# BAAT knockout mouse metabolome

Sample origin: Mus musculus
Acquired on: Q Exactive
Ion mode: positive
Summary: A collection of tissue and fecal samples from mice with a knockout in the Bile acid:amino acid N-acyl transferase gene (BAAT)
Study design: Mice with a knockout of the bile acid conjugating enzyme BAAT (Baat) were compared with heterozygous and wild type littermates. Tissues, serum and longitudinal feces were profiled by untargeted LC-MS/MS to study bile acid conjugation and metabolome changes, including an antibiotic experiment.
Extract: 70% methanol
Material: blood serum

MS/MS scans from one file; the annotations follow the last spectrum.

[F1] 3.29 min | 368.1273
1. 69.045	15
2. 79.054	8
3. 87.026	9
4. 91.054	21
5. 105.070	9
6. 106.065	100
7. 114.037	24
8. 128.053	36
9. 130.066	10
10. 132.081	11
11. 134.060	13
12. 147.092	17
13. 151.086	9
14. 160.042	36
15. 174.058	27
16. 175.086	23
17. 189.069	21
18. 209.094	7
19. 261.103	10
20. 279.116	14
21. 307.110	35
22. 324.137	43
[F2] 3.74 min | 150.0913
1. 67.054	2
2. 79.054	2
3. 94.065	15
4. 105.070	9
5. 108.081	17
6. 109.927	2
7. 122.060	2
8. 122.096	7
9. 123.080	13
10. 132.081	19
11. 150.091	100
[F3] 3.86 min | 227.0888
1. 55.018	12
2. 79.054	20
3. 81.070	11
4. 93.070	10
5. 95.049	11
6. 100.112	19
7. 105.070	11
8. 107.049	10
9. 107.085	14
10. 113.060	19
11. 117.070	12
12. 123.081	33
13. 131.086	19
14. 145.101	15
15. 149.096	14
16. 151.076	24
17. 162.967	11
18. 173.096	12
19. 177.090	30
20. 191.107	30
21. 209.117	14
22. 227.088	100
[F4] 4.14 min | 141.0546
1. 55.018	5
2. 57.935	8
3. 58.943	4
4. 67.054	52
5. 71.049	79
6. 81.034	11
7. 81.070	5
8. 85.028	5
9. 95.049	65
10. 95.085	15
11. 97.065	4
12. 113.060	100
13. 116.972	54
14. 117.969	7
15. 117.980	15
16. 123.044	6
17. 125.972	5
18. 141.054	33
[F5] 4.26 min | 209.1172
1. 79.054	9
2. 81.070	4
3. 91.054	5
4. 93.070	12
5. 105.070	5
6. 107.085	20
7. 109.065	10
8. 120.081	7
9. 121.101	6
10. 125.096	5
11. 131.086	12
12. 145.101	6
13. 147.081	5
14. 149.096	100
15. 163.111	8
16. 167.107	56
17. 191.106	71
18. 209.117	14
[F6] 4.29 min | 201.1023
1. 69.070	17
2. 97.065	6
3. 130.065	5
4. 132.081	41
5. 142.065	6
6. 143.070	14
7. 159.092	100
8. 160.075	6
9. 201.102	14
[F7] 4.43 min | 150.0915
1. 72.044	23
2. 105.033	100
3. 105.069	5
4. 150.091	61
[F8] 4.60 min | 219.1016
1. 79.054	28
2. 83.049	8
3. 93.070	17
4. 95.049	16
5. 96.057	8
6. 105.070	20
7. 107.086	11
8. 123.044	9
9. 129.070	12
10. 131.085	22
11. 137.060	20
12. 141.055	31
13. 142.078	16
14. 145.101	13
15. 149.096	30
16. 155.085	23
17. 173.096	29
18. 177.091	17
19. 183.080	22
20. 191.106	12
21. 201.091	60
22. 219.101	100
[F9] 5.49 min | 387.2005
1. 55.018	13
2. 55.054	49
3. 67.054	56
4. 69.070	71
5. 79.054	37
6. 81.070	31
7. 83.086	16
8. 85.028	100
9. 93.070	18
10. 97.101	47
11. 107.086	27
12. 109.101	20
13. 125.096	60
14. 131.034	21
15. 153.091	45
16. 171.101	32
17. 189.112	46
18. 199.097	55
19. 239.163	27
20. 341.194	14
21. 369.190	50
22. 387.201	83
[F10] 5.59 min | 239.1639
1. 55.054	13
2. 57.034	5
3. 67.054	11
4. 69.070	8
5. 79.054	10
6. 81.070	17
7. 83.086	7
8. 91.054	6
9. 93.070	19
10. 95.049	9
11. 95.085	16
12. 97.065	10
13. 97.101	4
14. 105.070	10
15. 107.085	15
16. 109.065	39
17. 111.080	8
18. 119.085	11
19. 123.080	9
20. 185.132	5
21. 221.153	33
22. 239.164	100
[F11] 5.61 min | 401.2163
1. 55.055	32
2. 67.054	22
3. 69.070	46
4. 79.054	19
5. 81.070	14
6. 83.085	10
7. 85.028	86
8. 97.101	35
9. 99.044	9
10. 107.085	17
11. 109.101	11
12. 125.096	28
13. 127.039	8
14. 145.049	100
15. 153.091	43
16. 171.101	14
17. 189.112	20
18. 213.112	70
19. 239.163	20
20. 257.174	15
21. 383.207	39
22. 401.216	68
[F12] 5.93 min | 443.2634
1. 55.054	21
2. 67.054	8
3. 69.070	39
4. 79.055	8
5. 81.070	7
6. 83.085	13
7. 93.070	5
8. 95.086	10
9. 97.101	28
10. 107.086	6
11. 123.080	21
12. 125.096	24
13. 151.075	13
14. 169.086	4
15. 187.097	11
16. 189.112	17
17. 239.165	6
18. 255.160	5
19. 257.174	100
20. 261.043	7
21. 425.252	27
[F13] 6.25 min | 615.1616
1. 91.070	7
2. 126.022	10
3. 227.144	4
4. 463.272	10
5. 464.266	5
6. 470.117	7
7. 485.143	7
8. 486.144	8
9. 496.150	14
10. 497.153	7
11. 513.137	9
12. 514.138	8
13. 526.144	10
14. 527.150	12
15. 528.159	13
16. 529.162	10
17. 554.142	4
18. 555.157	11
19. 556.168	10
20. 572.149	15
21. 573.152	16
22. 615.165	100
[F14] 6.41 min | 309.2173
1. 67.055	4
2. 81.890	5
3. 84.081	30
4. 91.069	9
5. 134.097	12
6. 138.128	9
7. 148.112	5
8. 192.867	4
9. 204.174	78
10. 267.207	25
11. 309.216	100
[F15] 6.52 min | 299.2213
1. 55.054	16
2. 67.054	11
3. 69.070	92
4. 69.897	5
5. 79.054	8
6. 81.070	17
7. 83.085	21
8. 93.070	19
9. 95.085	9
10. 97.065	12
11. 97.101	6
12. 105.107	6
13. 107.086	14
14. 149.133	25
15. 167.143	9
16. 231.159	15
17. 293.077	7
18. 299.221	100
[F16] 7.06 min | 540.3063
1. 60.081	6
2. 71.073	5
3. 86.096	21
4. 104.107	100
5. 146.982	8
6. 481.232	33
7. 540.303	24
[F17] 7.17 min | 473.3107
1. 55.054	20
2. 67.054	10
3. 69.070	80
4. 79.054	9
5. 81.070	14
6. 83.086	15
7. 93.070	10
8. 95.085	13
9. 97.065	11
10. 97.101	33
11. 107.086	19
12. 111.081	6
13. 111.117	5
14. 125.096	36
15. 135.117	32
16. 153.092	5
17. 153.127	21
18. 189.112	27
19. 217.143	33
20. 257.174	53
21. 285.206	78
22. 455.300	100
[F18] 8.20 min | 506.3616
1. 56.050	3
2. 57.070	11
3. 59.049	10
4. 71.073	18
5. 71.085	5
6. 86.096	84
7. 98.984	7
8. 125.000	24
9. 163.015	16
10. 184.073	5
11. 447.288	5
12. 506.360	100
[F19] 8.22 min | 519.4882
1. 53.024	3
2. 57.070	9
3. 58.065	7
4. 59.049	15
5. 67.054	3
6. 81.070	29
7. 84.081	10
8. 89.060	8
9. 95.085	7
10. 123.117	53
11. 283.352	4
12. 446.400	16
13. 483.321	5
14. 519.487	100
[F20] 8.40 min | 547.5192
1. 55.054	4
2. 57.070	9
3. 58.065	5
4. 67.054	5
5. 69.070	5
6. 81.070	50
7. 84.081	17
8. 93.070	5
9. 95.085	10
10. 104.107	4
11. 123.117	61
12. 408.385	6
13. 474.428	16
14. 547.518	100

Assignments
F1 (368.1273): Likely formula C16H21N3O5S ([M+H]+, ion C16H22N3O5S+). Likely class: Carboxylic acids and derivatives.
Peaks: m/z 324.137 C15H22N3O3S+; m/z 307.110 C15H19N2O3S+; m/z 279.116 C14H19N2O2S+; m/z 175.086 C10H11N2O+; m/z 174.058 C7H12NO2S+; m/z 160.042 C6H10NO2S+; m/z 151.086 C8H11N2O+; m/z 147.092 C9H11N2+; m/z 134.060 C8H8NO+; m/z 132.081 C9H10N+; m/z 130.066 C9H8N+; m/z 128.053 C6H10NS+; m/z 114.037 C5H8NS+; m/z 106.065 C7H8N+; m/z 105.070 C8H9+; m/z 91.054 C7H7+; m/z 87.026 C4H7S+; m/z 79.054 C6H7+; m/z 69.045 C3H5N2+
Chance of each structure for C16H21N3O5S [M+H]+: CC1(C)SC(C(NC(=O)C(N)c2ccccc2)C(=O)O)NC1C(=O)O 0.45; CC(C)(S)C(N=CC(NC(=O)C(N)c1ccccc1)C(=O)O)C(=O)O (in silico) 0.04; something else 0.51
F2 (150.0913): Likely formula C9H11NO ([M+H]+, ion C9H12NO+).
Peaks: m/z 150.091 C9H12NO+ precursor; m/z 132.081 C9H10N+; m/z 123.080 C8H11O+; m/z 122.096 C8H12N+; m/z 122.060 C7H8NO+; m/z 108.081 C7H10N+; m/z 105.070 C8H9+; m/z 94.065 C6H8N+; m/z 79.054 C6H7+; m/z 67.054 C5H7+
F3 (227.0888): Likely formula C9H16O5 ([M+Na]+, ion C9H16NaO5+). This ion alone may not settle the call.
Peaks: m/z 227.088 C9H16NaO5+ precursor; m/z 151.076 C9H11O2+; m/z 123.081 C8H11O+; m/z 117.070 C9H9+; m/z 113.060 C6H9O2+; m/z 107.085 C8H11+; m/z 107.049 C7H7O+; m/z 105.070 C8H9+; m/z 95.049 C6H7O+; m/z 93.070 C7H9+; m/z 81.070 C6H9+; m/z 79.054 C6H7+; m/z 55.018 C3H3O+
F4 (141.0546): The ion is C7H9O3+.
Peaks: m/z 141.054 C7H9O3+ precursor; m/z 123.044 C7H7O2+; m/z 113.060 C6H9O2+; m/z 97.065 C6H9O+; m/z 95.049 C6H7O+; m/z 85.028 C4H5O2+; m/z 81.034 C5H5O+; m/z 71.049 C4H7O+; m/z 67.054 C5H7+; m/z 55.018 C3H3O+
F5 (209.1172): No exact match. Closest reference: 3-hydroxy-4,6-nonadienoic acid, CCC=CC=CC(O)CC(=O)O ([M+H-H2O]+ 153.0910), shifted by +56.0262 (+C3H4O). That gives C12H17O3+. The link is tentative.
Peaks: m/z 209.117 C12H17O3+ precursor; m/z 191.106 C12H15O2+; m/z 167.107 C10H15O2+; m/z 163.111 C11H15O+; m/z 149.096 C10H13O+; m/z 147.081 C10H11O+; m/z 109.065 C7H9O+; m/z 107.085 C8H11+; m/z 105.070 C8H9+; m/z 93.070 C7H9+; m/z 91.054 C7H7+; m/z 81.070 C6H9+; m/z 79.054 C6H7+
F6 (201.1023): The ion is C12H13N2O+. Possibly formed in the source.
Peaks: m/z 201.102 C12H13N2O+ precursor; m/z 160.075 C10H10NO+; m/z 159.092 C10H11N2+; m/z 142.065 C10H8N+; m/z 132.081 C9H10N+; m/z 130.065 C9H8N+; m/z 97.065 C6H9O+; m/z 69.070 C5H9+
F7 (150.0915): The ion is C9H12NO+.
Peaks: m/z 150.091 C9H12NO+ precursor; m/z 105.069 C8H9+; m/z 105.033 C7H5O+; m/z 72.044 C3H6NO+
F8 (219.1016): The ion is C13H15O3+.
Peaks: m/z 219.101 C13H15O3+ precursor; m/z 201.091 C13H13O2+; m/z 191.106 C12H15O2+; m/z 183.080 C13H11O+; m/z 177.091 C11H13O2+; m/z 173.096 C12H13O+; m/z 155.085 C12H11+; m/z 149.096 C10H13O+; m/z 145.101 C11H13+; m/z 142.078 C11H10+•; m/z 141.055 C7H9O3+; m/z 137.060 C8H9O2+; m/z 131.085 C10H11+; m/z 129.070 C10H9+; m/z 123.044 C7H7O2+; m/z 107.086 C8H11+; m/z 105.070 C8H9+; m/z 95.049 C6H7O+; m/z 93.070 C7H9+; m/z 83.049 C5H7O+; m/z 79.054 C6H7+
F9 (387.2005): The ion is C19H31O8+.
Peaks: m/z 387.201 C19H31O8+ precursor; m/z 369.190 C19H29O7+; m/z 239.163 C14H23O3+; m/z 199.097 C10H15O4+; m/z 189.112 C9H17O4+; m/z 171.101 C9H15O3+; m/z 153.091 C9H13O2+; m/z 131.034 C5H7O4+; m/z 125.096 C8H13O+; m/z 109.101 C8H13+; m/z 107.086 C8H11+; m/z 97.101 C7H13+; m/z 93.070 C7H9+; m/z 85.028 C4H5O2+; m/z 83.086 C6H11+; m/z 81.070 C6H9+; m/z 79.054 C6H7+; m/z 69.070 C5H9+; m/z 67.054 C5H7+; m/z 55.054 C4H7+; m/z 55.018 C3H3O+
F10 (239.1639): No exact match. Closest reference: FA 18:2;O3 ([M+H-2H2O]+ 293.2111), shifted by -54.0470 (-C4H6). That gives C14H23O3+. The link is tentative. May be an in-source fragment of F11.
Peaks: m/z 239.164 C14H23O3+ precursor; m/z 221.153 C14H21O2+; m/z 185.132 C14H17+; m/z 123.080 C8H11O+; m/z 119.085 C9H11+; m/z 109.065 C7H9O+; m/z 107.085 C8H11+; m/z 105.070 C8H9+; m/z 97.101 C7H13+; m/z 97.065 C6H9O+; m/z 95.085 C7H11+; m/z 95.049 C6H7O+; m/z 93.070 C7H9+; m/z 91.054 C7H7+; m/z 83.086 C6H11+; m/z 81.070 C6H9+; m/z 79.054 C6H7+; m/z 69.070 C5H9+; m/z 67.054 C5H7+; m/z 55.054 C4H7+
F11 (401.2163): Best ion formula, uncertain: C20H33O8+.
Peaks: m/z 401.216 C20H33O8+ precursor; m/z 383.207 C20H31O7+; m/z 257.174 C14H25O4+; m/z 213.112 C11H17O4+; m/z 189.112 C9H17O4+; m/z 171.101 C9H15O3+; m/z 153.091 C9H13O2+; m/z 145.049 C6H9O4+; m/z 127.039 C6H7O3+; m/z 125.096 C8H13O+; m/z 109.101 C8H13+; m/z 107.085 C8H11+; m/z 99.044 C5H7O2+; m/z 97.101 C7H13+; m/z 85.028 C4H5O2+; m/z 83.085 C6H11+; m/z 81.070 C6H9+; m/z 79.054 C6H7+; m/z 69.070 C5H9+; m/z 67.054 C5H7+; m/z 55.055 C4H7+
F12 (443.2634): The ion is C23H39O8+.
Peaks: m/z 425.252 C23H37O7+; m/z 257.174 C14H25O4+; m/z 255.160 C14H23O4+; m/z 239.165 C14H23O3+; m/z 189.112 C9H17O4+; m/z 187.097 C9H15O4+; m/z 169.086 C9H13O3+; m/z 151.075 C9H11O2+; m/z 125.096 C8H13O+; m/z 123.080 C8H11O+; m/z 107.086 C8H11+; m/z 97.101 C7H13+; m/z 95.086 C7H11+; m/z 93.070 C7H9+; m/z 83.085 C6H11+; m/z 81.070 C6H9+; m/z 79.055 C6H7+; m/z 69.070 C5H9+; m/z 67.054 C5H7+; m/z 55.054 C4H7+
F13 (615.1616): Formula only (level 4): C27H29BrF2N8O2, [M+H]+.
Peaks: m/z 615.165 C27H30BrF2N8O2+ precursor; m/z 573.152 C25H28BrF2N8O+; m/z 556.168 C25H30BrFN8O+•; m/z 555.157 C26H28BrF2N7+•; m/z 554.142 C26H28BrFN6O2+•; m/z 528.159 C23H29BrN8O2+•; m/z 527.150 C23H28BrN8O2+; m/z 526.144 C23H27BrN8O2+•; m/z 513.137 C22H26BrN8O2+; m/z 470.117 C22H25BrN5O2+
F14 (309.2173): Likely formula C17H28N2O3 ([M+H]+, ion C17H29N2O3+). Likely class: Carboxylic acids and derivatives.
Peaks: m/z 309.216 C17H29N2O3+ precursor; m/z 267.207 C15H27N2O2+; m/z 204.174 C14H22N+; m/z 148.112 C10H14N+; m/z 138.128 C9H16N+; m/z 134.097 C9H12N+; m/z 84.081 C5H10N+; m/z 67.055 C5H7+
Chance of each structure for C17H28N2O3 [M+H]+: CCCCCc1cccn1CCCCC(NC(C)=O)C(=O)O (in silico) 0.13; something else 0.87
F15 (299.2213): The ion is C17H31O4+.
Peaks: m/z 299.221 C17H31O4+ precursor; m/z 231.159 C12H23O4+; m/z 167.143 C11H19O+; m/z 149.133 C11H17+; m/z 107.086 C8H11+; m/z 97.101 C7H13+; m/z 97.065 C6H9O+; m/z 95.085 C7H11+; m/z 93.070 C7H9+; m/z 83.085 C6H11+; m/z 81.070 C6H9+; m/z 79.054 C6H7+; m/z 69.070 C5H9+; m/z 67.054 C5H7+; m/z 55.054 C4H7+
Chance of each structure for C17H30O4 [M+H]+: 1,7-dioxacyclononadecane-8,19-dione, O=C1CCCCCCCCCCC(=O)OCCCCCO1 0.42; 3,3-dimethyl-1,5-dioxacycloheptadecane-6,17-dione, CC1(C)COC(=O)CCCCCCCCCCC(=O)OC1 0.12; 2,3-dimethyl-1,5-dioxacycloheptadecane-6,17-dione, CC1COC(=O)CCCCCCCCCCC(=O)OC1C 0.05; something else 0.41
F16 (540.3063): The ion is C26H48NNaO7P+. Likely class: Glycerophospholipids. This ion alone may not settle the call.
Peaks: m/z 540.303 C26H48NNaO7P+ precursor; m/z 481.232 C23H39NaO7P+; m/z 146.982 C2H5NaO4P+; m/z 104.107 C5H14NO+; m/z 86.096 C5H12N+; m/z 60.081 C3H10N+
F17 (473.3107): Likely formula C25H44O8 ([M+H]+, ion C25H45O8+).
Peaks: m/z 455.300 C25H43O7+; m/z 285.206 C16H29O4+; m/z 257.174 C14H25O4+; m/z 217.143 C11H21O4+; m/z 189.112 C9H17O4+; m/z 153.127 C10H17O+; m/z 153.092 C9H13O2+; m/z 135.117 C10H15+; m/z 125.096 C8H13O+; m/z 111.117 C8H15+; m/z 111.081 C7H11O+; m/z 107.086 C8H11+; m/z 97.101 C7H13+; m/z 97.065 C6H9O+; m/z 95.085 C7H11+; m/z 93.070 C7H9+; m/z 83.086 C6H11+; m/z 81.070 C6H9+; m/z 79.054 C6H7+; m/z 69.070 C5H9+; m/z 67.054 C5H7+; m/z 55.054 C4H7+
Chance of each structure for C25H44O8 [M+H]+: CC(C)(COC(=O)CCCCCCCCCC(=O)O)COC(=O)CCCCCCCC(=O)O (in silico) 0.17; something else 0.83
F18 (506.3616): The ion is C26H53NO6P+. Likely class: Glycerophospholipids.
Peaks: m/z 506.360 C26H53NO6P+ precursor; m/z 447.288 C23H44O6P+; m/z 184.073 C5H15NO4P+; m/z 163.015 C5H8O4P+; m/z 125.000 C2H6O4P+; m/z 98.984 H4O4P+; m/z 86.096 C5H12N+; m/z 71.085 C5H11+; m/z 59.049 C3H7O+; m/z 57.070 C4H9+; m/z 56.050 C3H6N+
F19 (519.4882): The ion is C33H63N2O2+.
Peaks: m/z 519.487 C33H63N2O2+ precursor; m/z 446.400 C29H52NO2+; m/z 123.117 C9H15+; m/z 95.085 C7H11+; m/z 84.081 C5H10N+; m/z 81.070 C6H9+; m/z 67.054 C5H7+; m/z 59.049 C3H7O+; m/z 58.065 C3H8N+; m/z 57.070 C4H9+
F20 (547.5192): The ion is C35H67N2O2+.
Peaks: m/z 547.518 C35H67N2O2+ precursor; m/z 408.385 C26H50NO2+; m/z 123.117 C9H15+; m/z 104.107 C5H14NO+; m/z 95.085 C7H11+; m/z 93.070 C7H9+; m/z 84.081 C5H10N+; m/z 81.070 C6H9+; m/z 69.070 C5H9+; m/z 67.054 C5H7+; m/z 58.065 C3H8N+; m/z 57.070 C4H9+; m/z 55.054 C4H7+
